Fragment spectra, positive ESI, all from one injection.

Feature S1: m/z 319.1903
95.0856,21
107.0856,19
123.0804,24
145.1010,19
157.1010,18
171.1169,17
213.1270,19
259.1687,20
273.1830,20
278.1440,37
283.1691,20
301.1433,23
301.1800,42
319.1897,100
Assigned ions: 301.1800 C19H25O3+, 95.0856 C7H11+. Ion formula C19H27O4+; adduct and structure open. Elutes at 8.5 min.

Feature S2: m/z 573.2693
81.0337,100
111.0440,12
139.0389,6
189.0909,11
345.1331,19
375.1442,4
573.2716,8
Ion formula C31H41O10+; adduct and structure open. Elutes at 8.5 min.

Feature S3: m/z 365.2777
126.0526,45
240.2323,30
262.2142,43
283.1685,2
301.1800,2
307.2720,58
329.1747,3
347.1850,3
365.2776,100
[M+Na]+ of C19H38N2O3: Lauramidopropyl betaine, CCCCCCCCCCCC(=O)NCCC[N+](C)(C)CC(=O)[O-], or an isomer much like it. Likely class: Carboxylic acids and derivatives. Elutes at 8.6 min.
Chance of each structure for C19H38N2O3 [M+Na]+: Lauramidopropyl betaine, CCCCCCCCCCCC(=O)NCCC[N+](C)(C)CC(=O)[O-] 0.91; not listed 0.09

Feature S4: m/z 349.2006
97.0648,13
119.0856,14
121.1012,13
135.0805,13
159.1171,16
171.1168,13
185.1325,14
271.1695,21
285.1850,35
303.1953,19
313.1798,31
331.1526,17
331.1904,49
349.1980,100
Unassigned. Elutes at 8.8 min.

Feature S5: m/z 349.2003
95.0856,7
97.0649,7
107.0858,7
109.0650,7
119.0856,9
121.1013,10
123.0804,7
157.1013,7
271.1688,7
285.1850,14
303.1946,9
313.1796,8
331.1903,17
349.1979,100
Not annotated. Elutes at 9.0 min.

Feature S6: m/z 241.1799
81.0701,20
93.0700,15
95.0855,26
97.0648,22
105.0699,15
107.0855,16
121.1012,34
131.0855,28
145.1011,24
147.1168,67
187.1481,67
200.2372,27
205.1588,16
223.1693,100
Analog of FA 18:2;O; mass difference -56.0626, -C4H8. Likely C14H24O3, observed as [M+H]+. Most simply C4H8 fewer (shorter chain), position undetermined. The formula is firmer than the structure. Elutes at 9.1 min.

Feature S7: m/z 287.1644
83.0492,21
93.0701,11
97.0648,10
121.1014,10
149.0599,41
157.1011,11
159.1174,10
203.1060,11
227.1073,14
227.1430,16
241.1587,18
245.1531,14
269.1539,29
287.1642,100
Ion formula C18H23O3+; adduct and structure open. Elutes at 9.2 min.

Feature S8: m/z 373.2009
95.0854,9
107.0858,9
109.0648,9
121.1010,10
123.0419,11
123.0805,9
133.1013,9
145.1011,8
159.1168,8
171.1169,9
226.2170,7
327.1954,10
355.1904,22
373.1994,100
Ion formula C22H29O5+; adduct and structure open. Elutes at 9.2 min.
Chance of each structure: Neoquassin, COC1=CC(C)C2CC3OC(O)CC4C(C)=C(OC)C(=O)C(C2(C)C1=O)C34C as [M+H-H2O]+ 0.12; CC1CC2C(C(=O)CC3(C)C(C(=O)C(=O)O)CCC23)C2(C)CCC(=O)C=C12 as [M+H]+ 0.04; meprednisone, CC1CC2C3CCC4=CC(=O)C=CC4(C)C3C(=O)CC2(C)C1(O)C(=O)CO as [M+H]+ 0.03; not listed 0.81

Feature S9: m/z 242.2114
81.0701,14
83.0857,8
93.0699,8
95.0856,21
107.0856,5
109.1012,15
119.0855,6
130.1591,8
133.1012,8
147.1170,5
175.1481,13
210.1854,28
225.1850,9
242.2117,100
Fragments: 225.1850 C14H25O2+, 210.1854 C13H24NO+, 175.1481 C13H19+, 109.1012 C8H13+, 95.0856 C7H11+, 81.0701 C6H9+. Ion formula C14H28NO2+; adduct and structure open. Elutes at 9.4 min.

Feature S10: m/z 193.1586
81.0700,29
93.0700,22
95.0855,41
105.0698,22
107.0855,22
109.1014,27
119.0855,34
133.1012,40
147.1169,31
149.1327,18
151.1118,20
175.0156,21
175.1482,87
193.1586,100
Ion formula C13H21O+; adduct and structure open. May be an in-source fragment. Elutes at 9.4 min.

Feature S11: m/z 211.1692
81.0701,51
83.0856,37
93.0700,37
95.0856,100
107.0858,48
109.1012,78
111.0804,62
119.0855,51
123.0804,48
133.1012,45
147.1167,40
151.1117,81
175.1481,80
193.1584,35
Main product ions: 151.1117 C10H15O+, 95.0856 C7H11+. Level 3: related to the [M+H]+ ion of 5-Dodecanolide, CCCCCCCC1CCCC(=O)O1, with +C (+12.0000 Da). Likely C13H22O2, observed as [M+H]+. The formula is firmer than the structure. Elutes at 9.4 min.

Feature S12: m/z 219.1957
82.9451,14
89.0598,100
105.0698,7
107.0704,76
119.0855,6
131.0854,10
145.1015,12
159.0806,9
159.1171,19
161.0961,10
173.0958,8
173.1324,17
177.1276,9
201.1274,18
Likely formula C12H26O3 ([M+H]+, ion C12H27O3+). Elutes at 9.5 min.

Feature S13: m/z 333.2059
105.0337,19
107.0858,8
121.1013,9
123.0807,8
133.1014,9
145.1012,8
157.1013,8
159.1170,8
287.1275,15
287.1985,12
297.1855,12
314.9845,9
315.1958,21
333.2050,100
Main product ions: 315.1958 C20H27O3+, 297.1855 C20H25O2+, 105.0337 C7H5O+. Ion formula C20H29O4+; adduct and structure open. Elutes at 9.5 min.

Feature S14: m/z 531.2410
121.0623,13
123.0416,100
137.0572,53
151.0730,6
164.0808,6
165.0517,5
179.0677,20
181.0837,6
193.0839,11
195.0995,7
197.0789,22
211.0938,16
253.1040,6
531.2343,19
No annotation. Elutes at 9.6 min.

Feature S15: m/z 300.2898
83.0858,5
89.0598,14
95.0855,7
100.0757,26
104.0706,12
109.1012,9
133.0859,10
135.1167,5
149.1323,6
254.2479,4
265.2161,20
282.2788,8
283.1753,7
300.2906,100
Fragments: 282.2788 C18H36NO+, 149.1323 C11H17+, 109.1012 C8H13+, 104.0706 C4H10NO2+, 100.0757 C5H10NO+, 95.0855 C7H11+. Ion formula C18H38NO2+; adduct and structure open. Elutes at 9.9 min.

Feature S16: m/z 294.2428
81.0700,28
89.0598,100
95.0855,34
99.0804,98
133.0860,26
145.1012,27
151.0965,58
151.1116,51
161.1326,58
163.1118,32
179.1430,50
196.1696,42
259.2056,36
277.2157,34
Ion formula C18H32NO2+; adduct and structure open. Elutes at 10.0 min.

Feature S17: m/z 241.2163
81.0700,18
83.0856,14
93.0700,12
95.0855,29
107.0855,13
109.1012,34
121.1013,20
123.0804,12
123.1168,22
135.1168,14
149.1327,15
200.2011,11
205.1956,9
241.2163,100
Likely formula C15H28O2 ([M+H]+, ion C15H29O2+). Elutes at 10.3 min.

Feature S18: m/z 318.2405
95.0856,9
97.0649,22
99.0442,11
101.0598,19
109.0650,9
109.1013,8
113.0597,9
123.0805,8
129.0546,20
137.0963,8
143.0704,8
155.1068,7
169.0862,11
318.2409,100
Ion formula C18H33NNaO2+; adduct and structure open. This ion alone may not settle the call. Elutes at 10.5 min.

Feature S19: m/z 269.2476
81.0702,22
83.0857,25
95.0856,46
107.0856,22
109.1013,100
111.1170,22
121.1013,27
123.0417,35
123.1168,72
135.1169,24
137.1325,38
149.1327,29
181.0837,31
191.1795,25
Likely formula C17H32O2 ([M+H]+, ion C17H33O2+). Elutes at 10.6 min.

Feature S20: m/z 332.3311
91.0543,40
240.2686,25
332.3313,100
Fragments: 240.2686 C16H34N+, 91.0543 C7H7+. Ion formula C23H42N+; adduct and structure open. Likely class: Benzene and substituted derivatives. Elutes at 10.7 min.

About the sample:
Source given for the study: environmental samples
Acquired on: Q Exactive
Material: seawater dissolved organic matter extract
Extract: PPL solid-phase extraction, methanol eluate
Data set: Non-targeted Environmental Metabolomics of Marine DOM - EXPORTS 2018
